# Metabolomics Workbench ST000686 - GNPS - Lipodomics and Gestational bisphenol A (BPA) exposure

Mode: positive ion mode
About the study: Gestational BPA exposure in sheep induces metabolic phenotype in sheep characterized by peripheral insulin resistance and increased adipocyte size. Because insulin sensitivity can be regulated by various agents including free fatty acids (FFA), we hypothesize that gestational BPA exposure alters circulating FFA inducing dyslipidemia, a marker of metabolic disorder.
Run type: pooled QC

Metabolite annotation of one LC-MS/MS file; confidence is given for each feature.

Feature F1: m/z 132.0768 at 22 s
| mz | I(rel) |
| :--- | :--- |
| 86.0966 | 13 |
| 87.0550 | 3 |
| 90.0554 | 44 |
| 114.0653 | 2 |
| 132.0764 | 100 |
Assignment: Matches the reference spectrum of Creatine. Formula C4H9N3O2, ion [M+H]+, structure CN(CC(=O)O)C(=N)N.
Peak formulas, by exact mass: 132.0764: precursor | 114.0653: C4H8N3O+ loss of H2O | 90.0554: C3H8NO2+ loss of CH2N2 | 87.0550: C3H7N2O+ loss of CH3NO

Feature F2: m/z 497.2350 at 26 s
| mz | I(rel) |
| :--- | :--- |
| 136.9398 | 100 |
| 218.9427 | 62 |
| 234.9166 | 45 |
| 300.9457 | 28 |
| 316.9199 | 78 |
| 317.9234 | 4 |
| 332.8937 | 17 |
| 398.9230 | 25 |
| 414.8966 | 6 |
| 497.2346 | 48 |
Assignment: Unknown.

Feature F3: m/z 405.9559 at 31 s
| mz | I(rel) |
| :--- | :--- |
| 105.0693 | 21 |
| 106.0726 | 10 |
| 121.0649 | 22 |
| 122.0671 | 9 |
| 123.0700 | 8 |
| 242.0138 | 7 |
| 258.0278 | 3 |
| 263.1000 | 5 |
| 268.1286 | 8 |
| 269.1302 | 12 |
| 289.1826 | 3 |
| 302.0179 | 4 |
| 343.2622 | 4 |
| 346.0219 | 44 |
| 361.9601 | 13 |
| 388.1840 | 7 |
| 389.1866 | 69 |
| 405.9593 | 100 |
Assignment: No confident match or formula.

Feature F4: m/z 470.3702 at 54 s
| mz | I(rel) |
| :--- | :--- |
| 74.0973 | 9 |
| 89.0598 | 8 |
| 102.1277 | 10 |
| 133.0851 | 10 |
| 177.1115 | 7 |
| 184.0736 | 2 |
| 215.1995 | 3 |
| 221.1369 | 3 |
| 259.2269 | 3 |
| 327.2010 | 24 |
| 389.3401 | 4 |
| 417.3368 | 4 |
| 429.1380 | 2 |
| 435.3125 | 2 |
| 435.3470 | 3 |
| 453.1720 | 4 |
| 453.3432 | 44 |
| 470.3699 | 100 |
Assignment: Composition C23H52NO8+; not identified further.
Peak formulas, by exact mass: 470.3699: precursor | 453.3432: C23H49O8+ loss of NH3 | 327.2010: C14H31O8+ loss of C9H21N | 221.1369: C10H21O5+ | 215.1995: C13H27O2+ | 177.1115: C8H17O4+ | 133.0851: C6H13O3+ | 89.0598: C4H9O2+

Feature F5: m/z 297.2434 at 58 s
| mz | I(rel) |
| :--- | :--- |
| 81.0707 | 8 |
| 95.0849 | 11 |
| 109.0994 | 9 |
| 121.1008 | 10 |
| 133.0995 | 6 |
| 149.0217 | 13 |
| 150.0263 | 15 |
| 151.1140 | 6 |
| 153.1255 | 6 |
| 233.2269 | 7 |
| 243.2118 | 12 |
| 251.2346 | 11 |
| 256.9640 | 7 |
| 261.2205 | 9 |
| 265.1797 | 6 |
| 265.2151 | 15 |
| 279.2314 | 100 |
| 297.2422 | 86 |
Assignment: Composition C18H33O3+; not identified further.
Peak formulas, by exact mass: 297.2422: precursor | 279.2314: C18H31O2+ loss of H2O | 265.2151: C17H29O2+ loss of CH4O | 261.2205: C18H29O+ loss of 2 H2O | 251.2346: C17H31O+ loss of CH2O2 | 243.2118: C18H27+ loss of 3 H2O | 233.2269: C17H29+ loss of CH2O2 + H2O | 121.1008: C9H13+ loss of C9H20O3 | 95.0849: C7H11+ | 81.0707: C6H9+

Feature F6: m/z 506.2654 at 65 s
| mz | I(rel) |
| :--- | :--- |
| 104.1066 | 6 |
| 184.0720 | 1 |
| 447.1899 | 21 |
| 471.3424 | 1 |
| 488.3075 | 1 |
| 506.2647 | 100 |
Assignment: Lipid LPC 14:0 (C22H46NO7P, [M+K]+); chains and positions are not fixed.
Peak formulas, by exact mass: 506.2647: precursor | 447.1899: C19H37KO7P+ loss of C3H9N | 104.1066: C5H14NO+

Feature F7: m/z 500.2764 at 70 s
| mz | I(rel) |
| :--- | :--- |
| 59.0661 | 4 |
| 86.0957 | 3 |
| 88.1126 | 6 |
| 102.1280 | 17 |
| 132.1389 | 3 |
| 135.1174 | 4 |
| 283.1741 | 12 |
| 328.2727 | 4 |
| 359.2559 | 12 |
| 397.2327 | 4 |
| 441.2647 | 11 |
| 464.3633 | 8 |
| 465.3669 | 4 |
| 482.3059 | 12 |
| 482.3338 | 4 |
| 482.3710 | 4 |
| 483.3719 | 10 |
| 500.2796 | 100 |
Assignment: Fragments are those of a lysophosphatidylethanolamine. Mass fits LPE 20:5, C25H42NO7P, as [M+H]+. The chain is known only by its carbons and double bonds.
Peak formulas, by exact mass: 500.2796: precursor | 441.2647: C23H40NO5P+• | 397.2327: C18H38O7P+ loss of C7H5N | 359.2559: C23H35O3+ loss of C2H8NO4P | 135.1174: C10H15+ | 132.1389: C7H18NO+ | 102.1280: C6H16N+ | 88.1126: C5H14N+

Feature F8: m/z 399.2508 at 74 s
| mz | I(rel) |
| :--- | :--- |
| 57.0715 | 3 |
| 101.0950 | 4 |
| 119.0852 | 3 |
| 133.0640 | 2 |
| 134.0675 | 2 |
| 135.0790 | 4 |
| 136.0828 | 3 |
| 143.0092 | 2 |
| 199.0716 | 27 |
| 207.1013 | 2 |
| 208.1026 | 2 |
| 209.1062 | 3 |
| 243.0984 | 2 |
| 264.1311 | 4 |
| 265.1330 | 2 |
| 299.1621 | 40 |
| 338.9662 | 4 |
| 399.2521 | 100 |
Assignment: [M+H]+ of C18H39O7P. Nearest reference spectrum Tri(butoxyethyl)phosphate, O(CCCC)CCOP(=O)(OCCOCCCC)OCCOCCCC; the fit is partial, so an isomer is as likely. Ambiguous: CCCCOC(C)OP(=O)(OC(C)OCCCC)OC(C)OCCCC fits too.
Peak formulas, by exact mass: 399.2521: precursor | 299.1621: C12H28O6P+ loss of C6H12O | 243.0984: C8H20O6P+ loss of C10H20O | 199.0716: C6H16O5P+ | 143.0092: C2H8O5P+ | 101.0950: C6H13O+

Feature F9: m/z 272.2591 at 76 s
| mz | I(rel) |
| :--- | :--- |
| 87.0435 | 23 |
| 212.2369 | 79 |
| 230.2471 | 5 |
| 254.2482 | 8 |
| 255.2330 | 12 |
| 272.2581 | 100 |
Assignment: Likely formula C16H33NO2 ([M+H]+, ion C16H34NO2+).
Candidates for C16H33NO2 [M+H]+, with the chance of each: CCCCCCCCCCCCNCCOC(C)=O (in silico) (13%) | something else (87%)
Peak formulas, by exact mass: 272.2581: precursor | 255.2330: C16H31O2+ loss of NH3 | 254.2482: C16H32NO+ loss of H2O | 230.2471: C14H32NO+ loss of C2H2O | 212.2369: C14H30N+ loss of C2H4O2 | 87.0435: C4H7O2+ loss of C12H27N

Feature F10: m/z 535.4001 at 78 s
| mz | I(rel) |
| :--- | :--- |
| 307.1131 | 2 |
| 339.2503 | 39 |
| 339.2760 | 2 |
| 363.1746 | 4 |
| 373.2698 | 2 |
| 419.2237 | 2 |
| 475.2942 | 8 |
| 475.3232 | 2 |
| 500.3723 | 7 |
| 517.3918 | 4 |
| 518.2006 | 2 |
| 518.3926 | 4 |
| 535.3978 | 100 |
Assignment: Unassigned.

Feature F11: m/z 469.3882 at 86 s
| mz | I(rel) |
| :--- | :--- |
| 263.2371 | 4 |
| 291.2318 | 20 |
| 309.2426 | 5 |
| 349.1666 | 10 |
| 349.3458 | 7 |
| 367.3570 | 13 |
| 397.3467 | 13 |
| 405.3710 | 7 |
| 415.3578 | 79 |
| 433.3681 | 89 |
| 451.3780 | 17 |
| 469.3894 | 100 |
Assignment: Likely formula C28H52O5 ([M+H]+, ion C28H53O5+).
Peak formulas, by exact mass: 469.3894: precursor | 451.3780: C28H51O4+ loss of H2O | 433.3681: C28H49O3+ loss of 2 H2O | 415.3578: C28H47O2+ loss of 3 H2O | 405.3710: C27H49O2+ loss of CH2O2 + H2O | 397.3467: C28H45O+ loss of H8O4 | 367.3570: C24H47O2+ loss of C4H6O3 | 349.3458: C24H45O+ loss of C4H8O4 | 309.2426: C19H33O3+ loss of C9H20O2 | 263.2371: C18H31O+

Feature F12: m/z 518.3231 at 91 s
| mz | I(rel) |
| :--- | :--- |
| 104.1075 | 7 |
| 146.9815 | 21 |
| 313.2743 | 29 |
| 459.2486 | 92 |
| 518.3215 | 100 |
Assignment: Composition C24H50NNaO7P+; not identified further. Likely class: Glycerophospholipids.
Peak formulas, by exact mass: 518.3215: precursor | 459.2486: C21H41NaO7P+ loss of C3H9N | 313.2743: C19H37O3+ | 146.9815: C2H5NaO4P+ | 104.1075: C5H14NO+

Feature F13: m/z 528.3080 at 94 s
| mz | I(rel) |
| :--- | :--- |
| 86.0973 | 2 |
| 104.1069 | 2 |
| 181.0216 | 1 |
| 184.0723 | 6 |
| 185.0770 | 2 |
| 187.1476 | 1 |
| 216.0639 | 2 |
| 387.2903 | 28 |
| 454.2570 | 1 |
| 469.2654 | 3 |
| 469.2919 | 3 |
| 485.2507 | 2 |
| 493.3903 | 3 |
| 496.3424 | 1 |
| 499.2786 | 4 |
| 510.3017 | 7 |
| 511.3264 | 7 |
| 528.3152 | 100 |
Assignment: Level 4: C27H47NO7P+.
Peak formulas, by exact mass: 499.2786: C26H44O7P+ loss of CH3N | 387.2903: C25H39O3+ loss of C2H8NO4P | 187.1476: C14H19+ | 184.0723: C5H15NO4P+ | 104.1069: C5H14NO+ | 86.0973: C5H12N+

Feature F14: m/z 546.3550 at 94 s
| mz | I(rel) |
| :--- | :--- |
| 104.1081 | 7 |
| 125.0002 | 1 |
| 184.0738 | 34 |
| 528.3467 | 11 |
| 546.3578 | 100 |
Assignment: [M+H]+ of LPC 20:3, C28H52NO7P (rule-based lipid annotation).
Peak formulas, by exact mass: 546.3578: precursor | 528.3467: C28H51NO6P+ loss of H2O | 184.0738: C5H15NO4P+ | 125.0002: C2H6O4P+

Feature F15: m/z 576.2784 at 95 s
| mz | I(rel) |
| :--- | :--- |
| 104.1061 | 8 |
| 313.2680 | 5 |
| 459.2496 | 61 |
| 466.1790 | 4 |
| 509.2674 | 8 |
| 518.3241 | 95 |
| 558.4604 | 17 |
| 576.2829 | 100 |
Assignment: Unassigned.

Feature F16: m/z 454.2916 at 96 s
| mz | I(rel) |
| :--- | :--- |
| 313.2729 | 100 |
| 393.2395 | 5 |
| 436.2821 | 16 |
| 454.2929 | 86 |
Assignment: Fragments are those of a lysophosphatidylethanolamine. Mass fits LPE 16:0, C21H44NO7P, as [M+H]+.
Peak formulas, by exact mass: 454.2929: precursor | 436.2821: C21H43NO6P+ loss of H2O | 393.2395: C19H38O6P+ loss of C2H7NO | 313.2729: C19H37O3+ loss of C2H8NO4P

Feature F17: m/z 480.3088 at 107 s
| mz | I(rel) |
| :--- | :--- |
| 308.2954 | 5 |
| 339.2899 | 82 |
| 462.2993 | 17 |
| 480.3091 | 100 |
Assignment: Fragments are those of a lysophosphatidylethanolamine. Mass fits LPE 18:1, C23H46NO7P, as [M+H]+.
Peak formulas, by exact mass: 480.3091: precursor | 462.2993: C23H45NO6P+ loss of H2O | 339.2899: C21H39O3+ loss of C2H8NO4P | 308.2954: C20H38NO+ loss of C3H9O6P

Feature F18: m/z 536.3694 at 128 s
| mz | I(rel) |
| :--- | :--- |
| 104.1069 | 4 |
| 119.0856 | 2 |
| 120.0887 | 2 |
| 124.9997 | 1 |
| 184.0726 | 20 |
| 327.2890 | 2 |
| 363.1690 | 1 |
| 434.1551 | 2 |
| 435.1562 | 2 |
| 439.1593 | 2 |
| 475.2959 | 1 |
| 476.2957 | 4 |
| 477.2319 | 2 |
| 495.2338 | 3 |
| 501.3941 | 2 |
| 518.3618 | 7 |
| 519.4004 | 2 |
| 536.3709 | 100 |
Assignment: lysophosphatidylcholine; LPC 19:1; C27H54NO7P; [M+H]+. The chain is known only by its carbons and double bonds.
Peak formulas, by exact mass: 536.3709: precursor | 518.3618: C27H53NO6P+ loss of H2O | 327.2890: C20H39O3+ | 184.0726: C5H15NO4P+ | 124.9997: C2H6O4P+ | 119.0856: C9H11+ | 104.1069: C5H14NO+

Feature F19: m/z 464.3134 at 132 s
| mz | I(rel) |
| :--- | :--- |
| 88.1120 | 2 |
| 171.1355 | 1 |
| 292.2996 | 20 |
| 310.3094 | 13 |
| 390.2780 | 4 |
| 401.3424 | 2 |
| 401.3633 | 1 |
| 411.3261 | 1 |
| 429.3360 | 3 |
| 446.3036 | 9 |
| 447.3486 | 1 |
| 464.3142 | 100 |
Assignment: Lipid LPE O-18:2 (C23H46NO6P, [M+H]+); chains and positions are not fixed.
Peak formulas, by exact mass: 464.3142: precursor | 446.3036: C23H45NO5P+ loss of H2O | 390.2780: C20H41NO4P+ loss of C3H6O2 | 310.3094: C20H40NO+ loss of C3H7O5P | 292.2996: C20H38N+ loss of C3H9O6P | 88.1120: C5H14N+

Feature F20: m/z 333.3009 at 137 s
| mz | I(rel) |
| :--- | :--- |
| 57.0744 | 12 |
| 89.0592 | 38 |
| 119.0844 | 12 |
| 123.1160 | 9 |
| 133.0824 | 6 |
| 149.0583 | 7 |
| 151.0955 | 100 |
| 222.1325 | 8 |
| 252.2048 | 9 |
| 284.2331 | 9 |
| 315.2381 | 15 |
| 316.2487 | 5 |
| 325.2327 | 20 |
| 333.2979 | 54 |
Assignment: Likely formula C19H40O4 ([M+H]+, ion C19H41O4+). Likely class: Organooxygen compounds.
Candidates for C19H40O4 [M+H]+, with the chance of each: 2-[2-(2-tridecoxyethoxy)ethoxy]ethanol, CCCCCCCCCCCCCOCCOCCOCCO (39%) | something else (61%)
Peak formulas, by exact mass: 333.2979: precursor | 151.0955: C6H15O4+ loss of C13H26 | 123.1160: C9H15+ | 119.0844: C9H11+

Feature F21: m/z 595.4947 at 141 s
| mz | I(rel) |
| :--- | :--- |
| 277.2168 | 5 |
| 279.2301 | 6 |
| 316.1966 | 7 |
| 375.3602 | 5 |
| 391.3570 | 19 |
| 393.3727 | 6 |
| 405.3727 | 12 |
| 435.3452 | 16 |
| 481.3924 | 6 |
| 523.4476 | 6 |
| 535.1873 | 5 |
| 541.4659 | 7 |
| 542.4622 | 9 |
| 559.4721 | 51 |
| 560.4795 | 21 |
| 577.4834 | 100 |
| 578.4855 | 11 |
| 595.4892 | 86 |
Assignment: Composition C36H67O6+; not identified further.
Peak formulas, by exact mass: 595.4892: precursor | 577.4834: C36H65O5+ loss of H2O | 560.4795: C36H64O4+• | 559.4721: C36H63O4+ loss of 2 H2O | 523.4476: C36H59O2+ loss of H8O4 | 435.3452: C27H47O4+ loss of C9H20O2 | 405.3727: C27H49O2+ loss of C9H18O4 | 393.3727: C26H49O2+ | 391.3570: C26H47O2+ | 375.3602: C26H47O+ | 279.2301: C18H31O2+ | 277.2168: C18H29O2+

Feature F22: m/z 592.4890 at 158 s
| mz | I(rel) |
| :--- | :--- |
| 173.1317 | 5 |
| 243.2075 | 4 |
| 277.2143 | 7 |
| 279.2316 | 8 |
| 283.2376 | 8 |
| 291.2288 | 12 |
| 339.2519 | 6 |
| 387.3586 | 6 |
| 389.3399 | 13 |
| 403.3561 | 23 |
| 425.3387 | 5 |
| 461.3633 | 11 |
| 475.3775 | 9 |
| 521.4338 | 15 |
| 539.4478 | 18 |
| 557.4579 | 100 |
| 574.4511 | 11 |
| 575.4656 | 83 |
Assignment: Likely formula C36H62O5 ([M+NH4]+, ion C36H66NO5+).
Peak formulas, by exact mass: 575.4656: C36H63O5+ loss of NH3 | 557.4579: C36H61O4+ loss of H2O + NH3 | 539.4478: C36H59O3+ loss of 2 H2O + NH3 | 521.4338: C36H57O2+ loss of H9NO3 | 475.3775: C30H51O4+ loss of C6H15NO | 461.3633: C29H49O4+ loss of C7H17NO | 403.3561: C27H47O2+ loss of C9H19NO3 | 389.3399: C26H45O2+ | 387.3586: C27H47O+ | 339.2519: C20H35O4+ | 279.2316: C18H31O2+ | 277.2143: C18H29O2+ | 173.1317: C13H17+

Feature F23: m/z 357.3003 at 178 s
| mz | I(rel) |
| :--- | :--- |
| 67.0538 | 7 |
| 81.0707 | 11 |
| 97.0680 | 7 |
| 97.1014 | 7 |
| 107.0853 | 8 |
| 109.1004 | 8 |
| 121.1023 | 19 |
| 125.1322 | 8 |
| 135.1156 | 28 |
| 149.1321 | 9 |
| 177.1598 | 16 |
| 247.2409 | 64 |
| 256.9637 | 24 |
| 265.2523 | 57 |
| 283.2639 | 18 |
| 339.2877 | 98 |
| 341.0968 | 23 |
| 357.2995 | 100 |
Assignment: C21H40O4, [M+H]+: MG 18:1 or an isomer (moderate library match). Double-bond position and branching are not determined.
Peak formulas, by exact mass: 357.2995: precursor | 339.2877: C21H39O3+ loss of H2O | 283.2639: C18H35O2+ loss of C3H6O2 | 265.2523: C18H33O+ loss of C3H8O3 | 247.2409: C18H31+ loss of C3H10O4 | 149.1321: C11H17+ | 135.1156: C10H15+ | 125.1322: C9H17+ | 109.1004: C8H13+ | 107.0853: C8H11+ | 97.1014: C7H13+ | 81.0707: C6H9+

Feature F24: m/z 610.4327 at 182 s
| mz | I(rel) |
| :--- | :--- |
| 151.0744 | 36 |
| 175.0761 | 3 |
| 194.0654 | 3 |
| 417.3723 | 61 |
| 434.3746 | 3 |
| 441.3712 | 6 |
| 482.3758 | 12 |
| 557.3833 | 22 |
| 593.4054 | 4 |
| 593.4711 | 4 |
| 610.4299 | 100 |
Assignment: Likely formula C34H56O8 ([M+NH4]+, ion C34H60NO8+). Likely class: Prenol lipids.
Candidates for C34H56O8 [M+NH4]+, with the chance of each: Cc1c(OC2OC(C(=O)O)C(O)C(O)C2O)cc2c(c1C)OC(C)(CCCC(C)CCCC(C)CCCC(C)C)CC2 (in silico) (19%) | something else (81%)
Peak formulas, by exact mass: 610.4299: precursor | 593.4054: C34H57O8+ loss of NH3 | 557.3833: C34H53O6+ loss of 2 H2O + NH3 | 482.3758: C32H50O3+• | 441.3712: C30H49O2+ loss of C4H11NO6 | 417.3723: C28H49O2+ loss of C6H11NO6 | 194.0654: C6H12NO6+ | 175.0761: C11H11O2+ | 151.0744: C9H11O2+

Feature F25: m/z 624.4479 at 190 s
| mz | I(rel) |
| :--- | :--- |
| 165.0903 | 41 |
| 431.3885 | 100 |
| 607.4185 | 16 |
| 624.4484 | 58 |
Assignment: Likely formula C35H58O8 ([M+NH4]+, ion C35H62NO8+). Likely class: Prenol lipids.
Candidates for C35H58O8 [M+NH4]+, with the chance of each: Cc1c(C)c2c(c(C)c1OC1OC(C(=O)O)C(O)C(O)C1O)CCC(C)(CCCC(C)CCCC(C)CCCC(C)C)O2 (in silico) (23%) | something else (77%)
Peak formulas, by exact mass: 624.4484: precursor | 607.4185: C35H59O8+ loss of NH3 | 431.3885: C29H51O2+ loss of C6H11NO6 | 165.0903: C10H13O2+

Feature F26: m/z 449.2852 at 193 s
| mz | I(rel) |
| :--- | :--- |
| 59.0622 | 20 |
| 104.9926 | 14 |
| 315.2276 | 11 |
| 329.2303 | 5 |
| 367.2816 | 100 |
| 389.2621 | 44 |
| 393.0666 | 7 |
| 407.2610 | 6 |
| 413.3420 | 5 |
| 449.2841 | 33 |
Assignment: Not annotated.

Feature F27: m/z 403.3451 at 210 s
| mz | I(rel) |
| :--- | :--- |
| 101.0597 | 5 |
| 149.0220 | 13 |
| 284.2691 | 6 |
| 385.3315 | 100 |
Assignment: Likely formula C23H46O5 ([M+H]+, ion C23H47O5+).
Candidates for C23H46O5 [M+H]+, with the chance of each: [3-hydroxy-2,2-bis(hydroxymethyl)propyl] octadecanoate, CCCCCCCCCCCCCCCCCC(=O)OCC(CO)(CO)CO (16%) | CC(CCC(C(=O)OCC(CO)(CO)CO)C(C)CC(C)(C)C)CC(C)(C)C (4%) | something else (80%)
Peak formulas, by exact mass: 385.3315: C23H45O4+ loss of H2O | 101.0597: C5H9O2+

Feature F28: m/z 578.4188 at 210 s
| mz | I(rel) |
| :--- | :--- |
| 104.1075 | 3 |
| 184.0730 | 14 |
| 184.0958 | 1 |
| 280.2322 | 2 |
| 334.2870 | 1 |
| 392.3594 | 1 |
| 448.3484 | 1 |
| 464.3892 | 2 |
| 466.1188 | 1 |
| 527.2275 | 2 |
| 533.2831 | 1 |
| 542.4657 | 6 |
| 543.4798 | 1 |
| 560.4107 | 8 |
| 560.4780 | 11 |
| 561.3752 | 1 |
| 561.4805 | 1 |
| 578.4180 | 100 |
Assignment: LPC 22:1, C30H60NO7P, [M+H]+; lysophosphatidylcholine by its class-specific fragments. The chain is known only by its carbons and double bonds.
Peak formulas, by exact mass: 578.4180: precursor | 184.0958: C9H14NO3+ | 184.0730: C5H15NO4P+ | 104.1075: C5H14NO+

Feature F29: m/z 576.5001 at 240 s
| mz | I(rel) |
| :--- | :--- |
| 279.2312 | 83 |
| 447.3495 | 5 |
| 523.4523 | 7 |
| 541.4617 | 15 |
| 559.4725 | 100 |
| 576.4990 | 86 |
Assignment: Likely formula C36H62O4 ([M+NH4]+, ion C36H66NO4+). Likely class: Fatty Acyls.
Peak formulas, by exact mass: 576.4990: precursor | 559.4725: C36H63O4+ loss of NH3 | 541.4617: C36H61O3+ loss of H2O + NH3 | 523.4523: C36H59O2+ loss of 2 H2O + NH3 | 279.2312: C18H31O2+
